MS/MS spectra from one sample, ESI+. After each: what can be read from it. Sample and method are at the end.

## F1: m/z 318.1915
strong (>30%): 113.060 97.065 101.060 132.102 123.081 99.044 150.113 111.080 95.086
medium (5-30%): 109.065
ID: Ion formula C15H28NO6+; adduct and structure open. Estimated probability 0.97. RT 8.6 min.
Peaks:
- m/z 95.086 C7H11+
- m/z 97.065 C6H9O+
- m/z 99.044 C5H7O2+
- m/z 101.060 C5H9O2+
- m/z 109.065 C7H9O+
- m/z 111.080 C7H11O+
- m/z 113.060 C6H9O2+
- m/z 150.113 C6H16NO3+

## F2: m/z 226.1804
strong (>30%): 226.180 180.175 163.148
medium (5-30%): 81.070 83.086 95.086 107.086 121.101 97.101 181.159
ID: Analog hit: Brassylic acid | O=C(O)CCCCCCCCCCCC(=O)O | [M+H-H2O]+ | delta -0.9840 | +HN -O. That gives C13H24NO2+. Reads as O replaced by NH (such as acid to amide). The link is tentative. RT 7.4 min.
Peaks:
- m/z 81.070 C6H9+
- m/z 83.086 C6H11+
- m/z 95.086 C7H11+
- m/z 97.101 C7H13+
- m/z 107.086 C8H11+
- m/z 121.101 C9H13+
- m/z 163.148 C12H19+ loss of CH5NO2
- m/z 180.175 C12H22N+ loss of CH2O2
- m/z 181.159 C12H21O+ loss of CH3NO
- m/z 226.180 precursor

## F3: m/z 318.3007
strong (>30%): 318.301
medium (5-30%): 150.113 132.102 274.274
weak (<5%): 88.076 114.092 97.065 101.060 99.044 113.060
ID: Ion formula C18H40NO3+; adduct and structure open. Estimated probability 0.99. RT 8.5 min.
Peaks:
- m/z 88.076 C4H10NO+
- m/z 97.065 C6H9O+
- m/z 99.044 C5H7O2+
- m/z 101.060 C5H9O2+
- m/z 113.060 C6H9O2+
- m/z 114.092 C6H12NO+
- m/z 132.102 C6H14NO2+
- m/z 150.113 C6H16NO3+
- m/z 274.274 C16H36NO2+ loss of C2H4O
- m/z 318.301 precursor

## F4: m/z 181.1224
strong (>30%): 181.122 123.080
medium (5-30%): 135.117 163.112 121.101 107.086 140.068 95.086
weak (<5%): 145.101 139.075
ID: Ion formula C11H17O2+; adduct and structure open. Estimated probability 1.00. RT 7.9 min.
Peaks:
- m/z 95.086 C7H11+ loss of C4H6O2
- m/z 107.086 C8H11+ loss of C3H6O2
- m/z 121.101 C9H13+ loss of C2H4O2
- m/z 135.117 C10H15+ loss of CH2O2
- m/z 139.075 C8H11O2+ loss of C3H6
- m/z 145.101 C11H13+ loss of 2 H2O
- m/z 163.112 C11H15O+ loss of H2O
- m/z 181.122 precursor

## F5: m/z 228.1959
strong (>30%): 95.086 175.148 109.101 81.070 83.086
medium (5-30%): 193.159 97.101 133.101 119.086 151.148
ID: Ion formula C13H26NO2+; adduct and structure open. Estimated probability 1.00. RT 8.2 min.
Peaks:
- m/z 81.070 C6H9+
- m/z 83.086 C6H11+
- m/z 95.086 C7H11+
- m/z 97.101 C7H13+
- m/z 109.101 C8H13+
- m/z 119.086 C9H11+
- m/z 133.101 C10H13+ loss of C3H13NO2
- m/z 151.148 C11H19+ loss of C2H7NO2
- m/z 175.148 C13H19+ loss of 2 H2O + NH3
- m/z 193.159 C13H21O+ loss of H2O + NH3

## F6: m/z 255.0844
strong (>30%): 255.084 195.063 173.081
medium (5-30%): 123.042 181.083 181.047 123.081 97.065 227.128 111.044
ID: C10H16NaO6+; most likely C10H16O6 as [M+Na]+. No structure assigned. Estimated probability 0.99. RT 6.3 min.
Peaks:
- m/z 97.065 C6H9O+
- m/z 111.044 C6H7O2+
- m/z 173.081 C8H13O4+ loss of C2H3NaO2
- m/z 181.047 C7H10NaO4+ loss of C3H6O2
- m/z 181.083 C8H14NaO3+ loss of C2H2O3
- m/z 195.063 C8H12NaO4+ loss of C2H4O2
- m/z 255.084 precursor
Chance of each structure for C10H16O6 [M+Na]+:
- 20% 1,3-diacetyloxypropan-2-yl propanoate, CCC(=O)OC(COC(C)=O)COC(C)=O
- 9% Glycerol 1-propanoate diacetate, CCC(=O)OCC(COC(C)=O)OC(C)=O
- 71% not listed

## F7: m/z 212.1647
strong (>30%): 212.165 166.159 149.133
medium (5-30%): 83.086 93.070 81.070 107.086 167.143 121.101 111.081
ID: Ion formula C12H22NO2+; adduct and structure open. Estimated probability 1.00. RT 6.6 min.
Peaks:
- m/z 81.070 C6H9+
- m/z 83.086 C6H11+
- m/z 93.070 C7H9+
- m/z 107.086 C8H11+
- m/z 111.081 C7H11O+
- m/z 121.101 C9H13+ loss of C3H9NO2
- m/z 149.133 C11H17+ loss of CH5NO2
- m/z 166.159 C11H20N+ loss of CH2O2
- m/z 167.143 C11H19O+ loss of CH3NO
- m/z 212.165 precursor

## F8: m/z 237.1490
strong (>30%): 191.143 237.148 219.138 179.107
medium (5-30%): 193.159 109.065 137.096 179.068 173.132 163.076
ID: C14H21O3+; most likely C14H20O3 as [M+H]+. No structure assigned. Estimated probability 0.98. RT 8.6 min.
Peaks:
- m/z 109.065 C7H9O+
- m/z 137.096 C9H13O+
- m/z 163.076 C10H11O2+ loss of C4H10O
- m/z 173.132 C13H17+ loss of CH2O2 + H2O
- m/z 179.107 C11H15O2+ loss of C3H6O
- m/z 191.143 C13H19O+ loss of CH2O2
- m/z 193.159 C13H21O+ loss of CO2
- m/z 219.138 C14H19O2+ loss of H2O
- m/z 237.148 precursor

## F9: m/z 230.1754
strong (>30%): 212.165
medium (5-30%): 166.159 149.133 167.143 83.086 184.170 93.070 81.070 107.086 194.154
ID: C12H24NO3+; most likely C12H23NO3 as [M+H]+. No structure assigned. Estimated probability 0.98. RT 6.6 min.
Peaks:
- m/z 81.070 C6H9+
- m/z 83.086 C6H11+
- m/z 93.070 C7H9+
- m/z 107.086 C8H11+
- m/z 149.133 C11H17+ loss of CH7NO3
- m/z 166.159 C11H20N+ loss of CH2O2 + H2O
- m/z 167.143 C11H19O+ loss of CH5NO2
- m/z 184.170 C11H22NO+ loss of CH2O2
- m/z 194.154 C12H20NO+ loss of 2 H2O
- m/z 212.165 C12H22NO2+ loss of H2O
Chance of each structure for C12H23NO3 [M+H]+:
- 21% 12-amino-12-oxododecanoic acid, NC(=O)CCCCCCCCCCC(=O)O (in silico)
- 79% not listed

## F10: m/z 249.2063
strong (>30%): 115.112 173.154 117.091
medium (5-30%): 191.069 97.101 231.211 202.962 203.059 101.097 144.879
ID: C13H29O4+; most likely C13H28O4 as [M+H]+. No structure assigned. Estimated probability 0.96. RT 8.1 min.
Peaks:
- m/z 97.101 C7H13+
- m/z 101.097 C6H13O+
- m/z 115.112 C7H15O+
- m/z 117.091 C6H13O2+
- m/z 173.154 C10H21O2+ loss of C3H8O2
Chance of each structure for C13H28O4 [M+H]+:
- 30% Tri(propylene glycol) butyl ether, CCCCOCC(C)OCC(C)OCC(C)O
- 8% 2-[2-(2-butoxypropoxy)propoxy]propan-1-ol, CCCCOC(C)COC(C)COC(C)CO
- 4% 1-[1-(2-butoxypropoxy)propan-2-yloxy]propan-2-ol, CCCCOC(C)COCC(C)OCC(C)O
- 58% not listed

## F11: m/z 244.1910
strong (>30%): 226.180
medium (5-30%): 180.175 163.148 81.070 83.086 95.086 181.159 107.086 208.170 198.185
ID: C13H26NO3+; most likely C13H25NO3 as [M+H]+. No structure assigned. Estimated probability 0.99. RT 7.4 min.
Peaks:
- m/z 81.070 C6H9+
- m/z 83.086 C6H11+
- m/z 95.086 C7H11+
- m/z 107.086 C8H11+
- m/z 163.148 C12H19+ loss of CH7NO3
- m/z 180.175 C12H22N+ loss of CH2O2 + H2O
- m/z 181.159 C12H21O+ loss of CH5NO2
- m/z 198.185 C12H24NO+ loss of CH2O2
- m/z 208.170 C13H22NO+ loss of 2 H2O
- m/z 226.180 C13H24NO2+ loss of H2O
Chance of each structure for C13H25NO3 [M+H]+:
- 21% 13-amino-13-oxotridecanoic acid, NC(=O)CCCCCCCCCCCC(=O)O (in silico)
- 79% not listed

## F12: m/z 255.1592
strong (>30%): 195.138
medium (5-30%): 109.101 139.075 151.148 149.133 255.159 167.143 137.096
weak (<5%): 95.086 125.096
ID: Ion formula C14H23O4+; adduct and structure open. Estimated probability 0.99. RT 8.4 min.
Peaks:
- m/z 95.086 C7H11+
- m/z 109.101 C8H13+
- m/z 125.096 C8H13O+
- m/z 137.096 C9H13O+
- m/z 139.075 C8H11O2+
- m/z 149.133 C11H17+
- m/z 151.148 C11H19+
- m/z 167.143 C11H19O+ loss of C3H4O3
- m/z 195.138 C12H19O2+ loss of C2H4O2
- m/z 255.159 precursor

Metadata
Species named by the depositors: Coral
Acquired on: Q Exactive
Project: Coral Organelles
